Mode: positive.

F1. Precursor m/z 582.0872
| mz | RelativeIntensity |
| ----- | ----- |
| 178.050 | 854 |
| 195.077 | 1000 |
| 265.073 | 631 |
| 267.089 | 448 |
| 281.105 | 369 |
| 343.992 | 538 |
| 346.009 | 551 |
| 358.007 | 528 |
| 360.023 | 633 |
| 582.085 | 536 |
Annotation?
Likely formula C27H24BrN3O7 ([M+H]+, ion C27H25BrN3O7+). Estimated probability 0.91.
Assigned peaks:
582.085: precursor
360.023: C17H15BrNO3+
358.007: C17H13BrNO3+
343.992: C16H11BrNO3+
281.105: C17H15NO3+•
267.089: C16H13NO3+•
265.073: C16H11NO3+•
195.077: C9H11N2O3+
178.050: C9H8NO3+

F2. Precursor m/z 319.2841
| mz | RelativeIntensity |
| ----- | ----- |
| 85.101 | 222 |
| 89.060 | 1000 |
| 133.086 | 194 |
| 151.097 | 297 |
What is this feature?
[M+H]+ of C18H38O4. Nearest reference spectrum Triethylene Glycol Monododecyl Ether, CCCCCCCCCCCCOCCOCCOCCO; the fit is partial, so an isomer is as likely. The spectrum does not place double bonds or branches.
Assigned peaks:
151.097: C6H15O4+ (loss of C12H24)
85.101: C6H13+

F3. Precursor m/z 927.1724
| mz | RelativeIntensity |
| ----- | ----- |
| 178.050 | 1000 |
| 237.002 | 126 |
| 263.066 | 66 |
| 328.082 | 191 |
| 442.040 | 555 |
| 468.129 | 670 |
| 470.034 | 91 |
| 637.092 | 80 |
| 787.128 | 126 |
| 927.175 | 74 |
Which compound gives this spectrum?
No confident match or formula.

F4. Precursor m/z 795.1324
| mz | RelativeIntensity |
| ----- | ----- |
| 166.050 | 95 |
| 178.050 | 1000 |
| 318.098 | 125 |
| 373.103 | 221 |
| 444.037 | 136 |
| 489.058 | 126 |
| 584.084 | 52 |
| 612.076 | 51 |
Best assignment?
Unassigned.

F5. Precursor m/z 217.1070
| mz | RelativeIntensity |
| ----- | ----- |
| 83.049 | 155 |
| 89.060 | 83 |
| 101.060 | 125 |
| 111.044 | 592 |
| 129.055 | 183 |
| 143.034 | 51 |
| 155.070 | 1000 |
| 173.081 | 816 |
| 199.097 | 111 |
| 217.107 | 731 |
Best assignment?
The ion is C10H17O5+. Estimated probability 0.99.
Assigned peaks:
217.107: precursor
199.097: C10H15O4+ (loss of H2O)
173.081: C8H13O4+ (loss of C2H4O)
155.070: C8H11O3+ (loss of C2H6O2)
143.034: C6H7O4+ (loss of C4H10O)
129.055: C6H9O3+ (loss of C4H8O2)
111.044: C6H7O2+ (loss of C4H10O3)
101.060: C5H9O2+ (loss of C5H8O3)
89.060: C4H9O2+ (loss of C6H8O3)
83.049: C5H7O+ (loss of C5H10O4)

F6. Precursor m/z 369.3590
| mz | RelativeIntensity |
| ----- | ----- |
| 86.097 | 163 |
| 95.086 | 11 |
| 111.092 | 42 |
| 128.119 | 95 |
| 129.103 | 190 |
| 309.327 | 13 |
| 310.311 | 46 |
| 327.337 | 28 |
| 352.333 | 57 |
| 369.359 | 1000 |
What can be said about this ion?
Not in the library, but it fragments like a known compound (CCCCCCCCCCCCCCC(=O)NCCCCN=C(N)N) offset by +14.0157 = +CH2. That gives C21H44N4O ([M+H]+). The scaffold is a hypothesis.
Assigned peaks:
369.359: precursor
352.333: C21H42N3O+ (loss of NH3)
327.337: C20H43N2O+ (loss of CH2N2)
310.311: C20H40NO+ (loss of CH5N3)
309.327: C20H41N2+ (loss of CH4N2O)
129.103: C6H13N2O+
128.119: C6H14N3+
111.092: C6H11N2+
95.086: C7H11+
86.097: C5H12N+

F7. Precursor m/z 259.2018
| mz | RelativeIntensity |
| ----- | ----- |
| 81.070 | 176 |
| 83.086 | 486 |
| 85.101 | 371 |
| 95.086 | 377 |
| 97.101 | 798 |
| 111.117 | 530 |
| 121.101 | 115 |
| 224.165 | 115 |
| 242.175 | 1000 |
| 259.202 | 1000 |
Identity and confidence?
The ion is C13H27N2O3+. Estimated probability 0.94.
Assigned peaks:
259.202: precursor
242.175: C13H24NO3+ (loss of NH3)
224.165: C13H22NO2+ (loss of H2O + NH3)
121.101: C9H13+ (loss of C4H14N2O3)
111.117: C8H15+ (loss of C5H12N2O3)
97.101: C7H13+ (loss of C6H14N2O3)
95.086: C7H11+ (loss of C6H16N2O3)
85.101: C6H13+ (loss of C7H14N2O3)
83.086: C6H11+ (loss of C7H16N2O3)
81.070: C6H9+ (loss of C7H18N2O3)

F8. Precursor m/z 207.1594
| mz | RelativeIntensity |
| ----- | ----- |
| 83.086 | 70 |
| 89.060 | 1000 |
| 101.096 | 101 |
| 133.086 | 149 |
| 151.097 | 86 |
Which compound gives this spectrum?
Triethylene glycol monobutyl ether, CCCCOCCOCCOCCO; C10H22O4, [M+H]+. No standard was run. Class: Organooxygen compounds. Estimated probability 0.98.
Assigned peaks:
151.097: C6H15O4+ (loss of C4H8)
133.086: C6H13O3+ (loss of C4H10O)
101.096: C6H13O+ (loss of C4H10O3)
89.060: C4H9O2+ (loss of C6H14O2)
83.086: C6H11+ (loss of C4H12O4)
Ranked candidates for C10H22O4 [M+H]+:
Triethylene glycol monobutyl ether, CCCCOCCOCCOCCO, p=98%
none of these, p=2%

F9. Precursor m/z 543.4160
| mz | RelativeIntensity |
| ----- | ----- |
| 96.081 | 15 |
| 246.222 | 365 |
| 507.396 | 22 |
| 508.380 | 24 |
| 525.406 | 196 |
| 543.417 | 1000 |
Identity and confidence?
The ion is C33H55N2O4+. Estimated probability 0.99.
Assigned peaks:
543.417: precursor
525.406: C33H53N2O3+ (loss of H2O)
508.380: C33H50NO3+ (loss of H2O + NH3)
507.396: C33H51N2O2+ (loss of 2 H2O)
246.222: C17H28N+
96.081: C6H10N+

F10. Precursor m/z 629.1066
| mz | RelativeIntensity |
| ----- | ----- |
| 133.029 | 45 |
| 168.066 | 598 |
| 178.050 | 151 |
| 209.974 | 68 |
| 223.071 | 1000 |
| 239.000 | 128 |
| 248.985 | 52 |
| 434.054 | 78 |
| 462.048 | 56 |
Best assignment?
Not annotated.

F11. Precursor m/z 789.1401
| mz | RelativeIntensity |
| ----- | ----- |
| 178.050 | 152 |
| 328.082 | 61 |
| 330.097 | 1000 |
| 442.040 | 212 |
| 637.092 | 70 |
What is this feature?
No annotation.

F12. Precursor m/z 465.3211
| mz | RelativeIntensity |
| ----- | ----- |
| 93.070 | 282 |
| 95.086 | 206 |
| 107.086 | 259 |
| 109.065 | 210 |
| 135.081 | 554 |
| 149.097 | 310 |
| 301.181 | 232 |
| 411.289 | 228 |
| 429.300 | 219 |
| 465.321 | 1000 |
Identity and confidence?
The ion is C27H45O6+. Estimated probability 1.00.
Assigned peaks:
465.321: precursor
429.300: C27H41O4+ (loss of 2 H2O)
149.097: C10H13O+
135.081: C9H11O+
109.065: C7H9O+
107.086: C8H11+
95.086: C7H11+
93.070: C7H9+

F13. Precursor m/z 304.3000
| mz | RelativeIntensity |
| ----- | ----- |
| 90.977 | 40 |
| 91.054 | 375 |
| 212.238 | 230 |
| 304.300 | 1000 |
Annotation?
Benzododecinium, CCCCCCCCCCCC[N+](C)(C)Cc1ccccc1 or a close isomer (C21H38N, [M]+). Class: Benzene and substituted derivatives. Estimated probability 0.97.
Assigned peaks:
304.300: precursor
212.238: C14H30N+ (loss of C7H8)
91.054: C7H7+
Ranked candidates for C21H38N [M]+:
Benzododecinium, CCCCCCCCCCCC[N+](C)(C)Cc1ccccc1, p=97%
none of these, p=3%

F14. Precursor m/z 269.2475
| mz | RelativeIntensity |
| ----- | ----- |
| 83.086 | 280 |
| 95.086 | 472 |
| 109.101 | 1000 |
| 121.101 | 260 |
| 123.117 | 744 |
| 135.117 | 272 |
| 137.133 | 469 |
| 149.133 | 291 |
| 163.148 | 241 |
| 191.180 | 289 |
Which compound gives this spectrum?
Likely formula C17H32O2 ([M+H]+, ion C17H33O2+). Estimated probability 0.83.
Assigned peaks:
191.180: C14H23+ (loss of C3H10O2)
137.133: C10H17+ (loss of C7H16O2)
135.117: C10H15+ (loss of C7H18O2)
123.117: C9H15+ (loss of C8H18O2)
121.101: C9H13+ (loss of C8H20O2)
109.101: C8H13+ (loss of C9H20O2)
95.086: C7H11+ (loss of C10H22O2)
83.086: C6H11+ (loss of C11H22O2)

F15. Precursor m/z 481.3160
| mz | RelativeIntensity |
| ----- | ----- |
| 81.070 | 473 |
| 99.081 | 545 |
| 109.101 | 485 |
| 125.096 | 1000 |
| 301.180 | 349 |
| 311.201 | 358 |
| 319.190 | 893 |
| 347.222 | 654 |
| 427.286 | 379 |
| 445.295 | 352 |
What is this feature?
The ion is C27H45O7+. Class: Steroids and steroid derivatives. Estimated probability 0.99.
Assigned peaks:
445.295: C27H41O5+ (loss of 2 H2O)
427.286: C27H39O4+ (loss of 3 H2O)
347.222: C21H31O4+ (loss of C6H14O3)
319.190: C19H27O4+ (loss of C8H18O3)
125.096: C8H13O+
109.101: C8H13+
99.081: C6H11O+
81.070: C6H9+

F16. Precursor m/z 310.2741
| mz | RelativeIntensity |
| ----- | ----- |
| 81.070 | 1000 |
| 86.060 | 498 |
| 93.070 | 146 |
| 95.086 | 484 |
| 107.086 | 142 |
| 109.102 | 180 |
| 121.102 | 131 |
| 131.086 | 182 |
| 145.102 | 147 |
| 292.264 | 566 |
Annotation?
The ion is C19H36NO2+. Estimated probability 1.00.
Assigned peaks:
292.264: C19H34NO+ (loss of H2O)
145.102: C11H13+ (loss of C8H23NO2)
131.086: C10H11+ (loss of C9H25NO2)
121.102: C9H13+ (loss of C10H23NO2)
109.102: C8H13+
107.086: C8H11+
95.086: C7H11+
93.070: C7H9+
86.060: C4H8NO+
81.070: C6H9+

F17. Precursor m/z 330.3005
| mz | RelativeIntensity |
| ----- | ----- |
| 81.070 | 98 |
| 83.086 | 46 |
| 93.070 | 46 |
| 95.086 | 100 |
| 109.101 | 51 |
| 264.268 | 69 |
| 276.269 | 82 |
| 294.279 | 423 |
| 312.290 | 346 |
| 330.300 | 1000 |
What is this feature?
Likely formula C19H39NO3 ([M+H]+, ion C19H40NO3+). Estimated probability 0.90.
Assigned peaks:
330.300: precursor
312.290: C19H38NO2+ (loss of H2O)
294.279: C19H36NO+ (loss of 2 H2O)
276.269: C19H34N+ (loss of 3 H2O)
264.268: C18H34N+ (loss of CH6O3)
109.101: C8H13+
95.086: C7H11+
93.070: C7H9+
83.086: C6H11+
81.070: C6H9+

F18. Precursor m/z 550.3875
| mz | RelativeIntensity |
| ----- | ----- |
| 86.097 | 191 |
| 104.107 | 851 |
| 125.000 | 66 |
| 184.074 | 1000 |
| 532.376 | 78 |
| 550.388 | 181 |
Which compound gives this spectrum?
[M+H]+ of LPC 20:1, C28H56NO7P (rule-based lipid annotation). The chain is known only by its carbons and double bonds.
Assigned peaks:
550.388: precursor
532.376: C28H55NO6P+ (loss of H2O)
184.074: C5H15NO4P+
125.000: C2H6O4P+
104.107: C5H14NO+
86.097: C5H12N+

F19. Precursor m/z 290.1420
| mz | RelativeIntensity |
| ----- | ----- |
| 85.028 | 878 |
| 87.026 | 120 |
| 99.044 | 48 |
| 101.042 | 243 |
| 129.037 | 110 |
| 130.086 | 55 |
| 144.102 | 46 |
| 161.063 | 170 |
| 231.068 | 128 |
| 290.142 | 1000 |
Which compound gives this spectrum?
The ion is C13H24NO4S+. Class: Fatty Acyls. Estimated probability 1.00.
Assigned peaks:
290.142: precursor
231.068: C10H15O4S+ (loss of C3H9N)
161.063: C7H13O2S+ (loss of C6H11NO2)
144.102: C7H14NO2+ (loss of C6H10O2S)
130.086: C6H12NO2+ (loss of C7H12O2S)
129.037: C6H9OS+ (loss of C7H15NO3)
101.042: C5H9S+ (loss of C8H15NO4)
99.044: C5H7O2+ (loss of C8H17NO2S)
87.026: C4H7S+
85.028: C4H5O2+

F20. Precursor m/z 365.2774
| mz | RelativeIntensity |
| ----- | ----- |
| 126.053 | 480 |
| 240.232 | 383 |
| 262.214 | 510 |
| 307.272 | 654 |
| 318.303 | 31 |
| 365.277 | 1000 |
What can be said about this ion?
Lauramidopropyl betaine, CCCCCCCCCCCC(=O)NCCC[N+](C)(C)CC(=O)[O-] or a close isomer (C19H38N2O3, [M+Na]+). Class: Carboxylic acids and derivatives. Estimated probability 0.94.
Assigned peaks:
365.277: precursor
307.272: C17H36N2NaO+ (loss of C2H2O2)
262.214: C15H29NNaO+ (loss of C4H9NO2)
240.232: C15H30NO+ (loss of C4H8NNaO2)
126.053: C4H9NNaO2+
Ranked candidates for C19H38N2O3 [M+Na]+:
Lauramidopropyl betaine, CCCCCCCCCCCC(=O)NCCC[N+](C)(C)CC(=O)[O-], p=94%
none of these, p=6%

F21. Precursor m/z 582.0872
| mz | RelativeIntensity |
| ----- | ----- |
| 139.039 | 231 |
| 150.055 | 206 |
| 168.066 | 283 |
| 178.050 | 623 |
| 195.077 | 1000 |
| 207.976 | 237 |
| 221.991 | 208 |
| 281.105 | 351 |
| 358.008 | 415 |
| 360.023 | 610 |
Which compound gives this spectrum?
Likely formula C27H24BrN3O7 ([M+H]+, ion C27H25BrN3O7+). Estimated probability 0.91.
Assigned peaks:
360.023: C17H15BrNO3+
358.008: C17H13BrNO3+
281.105: C17H15NO3+•
221.991: C10H9BrN+
207.976: C9H7BrN+
195.077: C9H11N2O3+
178.050: C9H8NO3+
168.066: C8H10NO3+
150.055: C8H8NO2+
139.039: C7H7O3+

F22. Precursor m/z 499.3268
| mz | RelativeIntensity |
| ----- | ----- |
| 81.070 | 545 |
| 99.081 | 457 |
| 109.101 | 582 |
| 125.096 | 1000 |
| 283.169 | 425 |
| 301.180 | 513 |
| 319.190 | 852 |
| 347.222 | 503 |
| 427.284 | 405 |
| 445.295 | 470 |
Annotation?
Likely formula C27H46O8 ([M+H]+, ion C27H47O8+). Class: Steroids and steroid derivatives. Estimated probability 0.97.
Assigned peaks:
445.295: C27H41O5+ (loss of 3 H2O)
427.284: C27H39O4+ (loss of H8O4)
125.096: C8H13O+
109.101: C8H13+
99.081: C6H11O+
81.070: C6H9+

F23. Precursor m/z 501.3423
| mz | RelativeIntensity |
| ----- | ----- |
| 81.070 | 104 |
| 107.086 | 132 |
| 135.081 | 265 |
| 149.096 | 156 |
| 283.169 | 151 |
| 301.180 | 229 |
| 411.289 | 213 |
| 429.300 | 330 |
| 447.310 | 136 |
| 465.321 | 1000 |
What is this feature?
Likely formula C27H48O8 ([M+H]+, ion C27H49O8+). Class: Steroids and steroid derivatives. Estimated probability 0.99.
Assigned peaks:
465.321: C27H45O6+ (loss of 2 H2O)
447.310: C27H43O5+ (loss of 3 H2O)
429.300: C27H41O4+ (loss of H8O4)
411.289: C27H39O3+ (loss of H10O5)
149.096: C10H13O+
135.081: C9H11O+
107.086: C8H11+
81.070: C6H9+
Ranked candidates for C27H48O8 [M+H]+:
CC(CO)CCCC(C)C1C(O)C(O)C2C1(C)CCC1C3(C)CCC(O)C(O)C3C(O)C(O)C12O, p=12%
none of these, p=88%

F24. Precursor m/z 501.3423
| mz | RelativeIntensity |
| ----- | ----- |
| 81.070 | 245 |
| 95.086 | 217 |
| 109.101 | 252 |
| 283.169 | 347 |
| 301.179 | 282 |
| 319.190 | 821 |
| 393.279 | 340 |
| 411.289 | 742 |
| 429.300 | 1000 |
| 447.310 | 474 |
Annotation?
Likely formula C27H48O8 ([M+H]+, ion C27H49O8+). Class: Steroids and steroid derivatives. Estimated probability 0.99.
Assigned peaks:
447.310: C27H43O5+ (loss of 3 H2O)
429.300: C27H41O4+ (loss of H8O4)
411.289: C27H39O3+ (loss of H10O5)
109.101: C8H13+
95.086: C7H11+
81.070: C6H9+

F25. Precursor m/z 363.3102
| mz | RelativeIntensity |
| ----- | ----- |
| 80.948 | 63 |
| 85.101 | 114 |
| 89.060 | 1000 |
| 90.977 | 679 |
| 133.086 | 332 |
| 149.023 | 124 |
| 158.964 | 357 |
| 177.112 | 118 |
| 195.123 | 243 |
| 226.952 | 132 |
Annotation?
Likely formula C20H42O5 ([M+H]+, ion C20H43O5+). Class: Organooxygen compounds. Estimated probability 0.98.
Assigned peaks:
195.123: C8H19O5+ (loss of C12H24)
85.101: C6H13+
Ranked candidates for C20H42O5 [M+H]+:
3,6,9,12-Tetraoxatetracosan-1-ol, CCCCCCCCCCCCOCCOCCOCCOCCO, p=30%
2-[2-[2-[2-(3-methylundecoxy)ethoxy]ethoxy]ethoxy]ethanol, CCCCCCCCC(C)CCOCCOCCOCCOCCO, p=3%
2-[2-[2-(2-dodecan-2-yloxyethoxy)ethoxy]ethoxy]ethanol, CCCCCCCCCCC(C)OCCOCCOCCOCCO, p=3%
none of these, p=64%

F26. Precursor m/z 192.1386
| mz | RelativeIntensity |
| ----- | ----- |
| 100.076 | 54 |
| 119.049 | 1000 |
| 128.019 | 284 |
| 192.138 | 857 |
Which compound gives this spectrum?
The ion is C12H18NO+. Class: Benzene and substituted derivatives. Estimated probability 1.00.
Assigned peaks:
192.138: precursor
119.049: C8H7O+ (loss of C4H11N)
100.076: C5H10NO+ (loss of C7H8)

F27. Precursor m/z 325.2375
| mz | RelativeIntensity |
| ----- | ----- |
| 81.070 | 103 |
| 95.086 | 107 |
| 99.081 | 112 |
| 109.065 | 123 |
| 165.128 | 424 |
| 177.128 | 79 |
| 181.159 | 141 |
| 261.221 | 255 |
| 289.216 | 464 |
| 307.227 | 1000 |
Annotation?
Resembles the [M+H]+ spectrum of FA 18:2;O (m/z 297.2424); the precursor differs by +CO. Ion C19H33O4+, neutral C19H32O4. The link is tentative.
Assigned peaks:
307.227: C19H31O3+ (loss of H2O)
289.216: C19H29O2+ (loss of 2 H2O)
261.221: C18H29O+ (loss of CH2O2 + H2O)
181.159: C12H21O+ (loss of C7H12O3)
177.128: C12H17O+ (loss of C7H16O3)
165.128: C11H17O+ (loss of C8H16O3)
109.065: C7H9O+
99.081: C6H11O+
95.086: C7H11+
81.070: C6H9+

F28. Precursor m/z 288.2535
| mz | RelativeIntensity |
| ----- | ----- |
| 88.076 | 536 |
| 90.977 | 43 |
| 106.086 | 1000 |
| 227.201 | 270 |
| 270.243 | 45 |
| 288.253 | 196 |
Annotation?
Lauryl diethanolamide, CCCCCCCCCCCC(=O)N(CCO)CCO or a close isomer (C16H33NO3, [M+H]+). Class: Fatty Acyls. Estimated probability 0.99.
Assigned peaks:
288.253: precursor
270.243: C16H32NO2+ (loss of H2O)
227.201: C14H27O2+ (loss of C2H7NO)
106.086: C4H12NO2+ (loss of C12H22O)
88.076: C4H10NO+
Ranked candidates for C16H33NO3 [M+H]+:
Lauryl diethanolamide, CCCCCCCCCCCC(=O)N(CCO)CCO, p=16%
none of these, p=84%

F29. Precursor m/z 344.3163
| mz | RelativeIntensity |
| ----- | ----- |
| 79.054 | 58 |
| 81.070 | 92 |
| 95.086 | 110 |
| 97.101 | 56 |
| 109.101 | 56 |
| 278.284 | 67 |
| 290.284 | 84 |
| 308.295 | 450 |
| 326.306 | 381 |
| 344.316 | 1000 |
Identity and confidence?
Likely formula C20H41NO3 ([M+H]+, ion C20H42NO3+). Estimated probability 0.93.
Assigned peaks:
344.316: precursor
326.306: C20H40NO2+ (loss of H2O)
308.295: C20H38NO+ (loss of 2 H2O)
290.284: C20H36N+ (loss of 3 H2O)
278.284: C19H36N+ (loss of CH6O3)
109.101: C8H13+
97.101: C7H13+
95.086: C7H11+
81.070: C6H9+
79.054: C6H7+

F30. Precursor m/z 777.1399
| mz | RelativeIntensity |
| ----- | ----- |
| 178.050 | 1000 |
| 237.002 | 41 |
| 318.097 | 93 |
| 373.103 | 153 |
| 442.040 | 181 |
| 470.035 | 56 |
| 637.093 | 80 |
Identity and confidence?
No annotation.

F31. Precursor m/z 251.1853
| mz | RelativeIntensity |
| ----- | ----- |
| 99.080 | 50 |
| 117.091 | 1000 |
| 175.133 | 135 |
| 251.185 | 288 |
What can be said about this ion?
Likely formula C12H26O5 ([M+H]+, ion C12H27O5+). Class: Organooxygen compounds. Estimated probability 1.00.
Assigned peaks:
251.185: precursor
175.133: C9H19O3+ (loss of C3H8O2)
117.091: C6H13O2+ (loss of C6H14O3)
99.080: C6H11O+ (loss of C6H16O4)
Ranked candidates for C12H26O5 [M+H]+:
CC(O)COCC(C)OC(C)COCC(C)O, p=29%
Tetrapropylene glycol, CC(O)COC(C)COC(C)COC(C)CO, p=18%
CC(O)COC(C)COCC(C)OCC(C)O, p=17%
1-[2-[2-(2-hydroxypropoxy)propoxy]propoxy]propan-2-ol, CC(O)COCC(C)OCC(C)OCC(C)O, p=9%
3-[3-[3-(3-hydroxypropoxy)propoxy]propoxy]propan-1-ol, OCCCOCCCOCCCOCCCO, p=9%
none of these, p=18%

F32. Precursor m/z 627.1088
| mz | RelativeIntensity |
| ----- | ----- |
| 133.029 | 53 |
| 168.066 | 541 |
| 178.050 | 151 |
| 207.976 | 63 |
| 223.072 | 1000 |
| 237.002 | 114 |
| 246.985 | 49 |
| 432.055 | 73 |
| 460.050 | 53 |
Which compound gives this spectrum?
Likely formula C28H27BrN4O8 ([M+H]+, ion C28H28BrN4O8+). Class: Carboxylic acids and derivatives. Estimated probability 0.92.
Assigned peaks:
460.050: C20H19BrN3O5+ (loss of C8H9NO3)
237.002: C10H10BrN2+
223.072: C10H11N2O4+
207.976: C9H7BrN+
178.050: C9H8NO3+
168.066: C8H10NO3+
133.029: C8H5O2+
Ranked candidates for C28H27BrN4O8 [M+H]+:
NC(Cc1cc(O)c(O)c(O)c1)C(=O)NC(Cc1c[nH]c2cc(Br)ccc12)C(=O)NC=Cc1cc(O)c(O)c(O)c1 (in silico), p=22%
none of these, p=78%

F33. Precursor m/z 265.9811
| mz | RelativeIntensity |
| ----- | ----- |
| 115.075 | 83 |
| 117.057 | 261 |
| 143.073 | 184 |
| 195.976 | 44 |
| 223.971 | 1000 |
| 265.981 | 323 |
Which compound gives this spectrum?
Best ion formula, uncertain: C11H9BrNO2+. Estimated probability 0.79.
Assigned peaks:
265.981: precursor
223.971: C9H7BrNO+ (loss of C2H2O)
195.976: C8H7BrN+ (loss of C3H2O2)
143.073: C10H9N+•
117.057: C8H7N+•

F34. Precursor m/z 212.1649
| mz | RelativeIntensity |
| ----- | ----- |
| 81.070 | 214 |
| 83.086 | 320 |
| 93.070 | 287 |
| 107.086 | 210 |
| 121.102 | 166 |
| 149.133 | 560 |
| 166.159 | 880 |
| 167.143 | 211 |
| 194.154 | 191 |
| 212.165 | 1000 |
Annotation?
The ion is C12H22NO2+. Estimated probability 1.00.
Assigned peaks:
212.165: precursor
194.154: C12H20NO+ (loss of H2O)
167.143: C11H19O+ (loss of CH3NO)
166.159: C11H20N+ (loss of CH2O2)
149.133: C11H17+ (loss of CH5NO2)
121.102: C9H13+ (loss of C3H9NO2)
107.086: C8H11+ (loss of C4H11NO2)
93.070: C7H9+ (loss of C5H13NO2)
83.086: C6H11+ (loss of C6H11NO2)
81.070: C6H9+ (loss of C6H13NO2)

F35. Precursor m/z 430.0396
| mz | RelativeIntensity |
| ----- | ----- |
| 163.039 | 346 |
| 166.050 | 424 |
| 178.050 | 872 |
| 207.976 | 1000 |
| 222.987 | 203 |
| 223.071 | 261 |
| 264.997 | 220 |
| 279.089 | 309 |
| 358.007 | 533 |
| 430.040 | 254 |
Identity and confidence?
Likely formula C19H16BrN3O4 ([M+H]+, ion C19H17BrN3O4+). Estimated probability 0.98.
Assigned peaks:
430.040: precursor
358.007: C17H13BrNO3+ (loss of C2H4N2O)
279.089: C17H13NO3+•
264.997: C11H10BrN2O+ (loss of C8H7NO3)
223.071: C10H11N2O4+
222.987: C9H8BrN2+
207.976: C9H7BrN+
178.050: C9H8NO3+
166.050: C8H8NO3+
163.039: C9H7O3+

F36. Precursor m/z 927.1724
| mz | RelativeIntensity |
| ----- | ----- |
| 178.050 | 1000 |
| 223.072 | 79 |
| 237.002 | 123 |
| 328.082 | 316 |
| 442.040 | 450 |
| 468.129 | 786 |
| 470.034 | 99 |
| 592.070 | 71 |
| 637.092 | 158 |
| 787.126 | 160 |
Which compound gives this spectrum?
No confident match or formula.

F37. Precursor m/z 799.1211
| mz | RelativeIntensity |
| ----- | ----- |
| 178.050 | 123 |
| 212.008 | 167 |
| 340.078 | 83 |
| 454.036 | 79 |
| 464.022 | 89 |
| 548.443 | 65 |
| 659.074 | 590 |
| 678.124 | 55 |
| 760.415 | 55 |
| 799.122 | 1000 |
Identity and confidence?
Unknown.

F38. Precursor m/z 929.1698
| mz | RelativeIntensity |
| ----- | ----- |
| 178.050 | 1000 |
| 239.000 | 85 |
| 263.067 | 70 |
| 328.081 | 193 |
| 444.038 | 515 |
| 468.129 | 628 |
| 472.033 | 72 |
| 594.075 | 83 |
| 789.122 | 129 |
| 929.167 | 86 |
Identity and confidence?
Not annotated.

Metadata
Acquired on: Q Exactive
Preparation in this study: Sponge extracts analyzed on a Q Exactive in positive ESI mode, with or without post-column metal infusion.
Method: positive mode, V/Ca/Mg infusion
Material: sponge extract
Data set: 06102022 QE pos-mode
Tags: sponge, metal, halogen
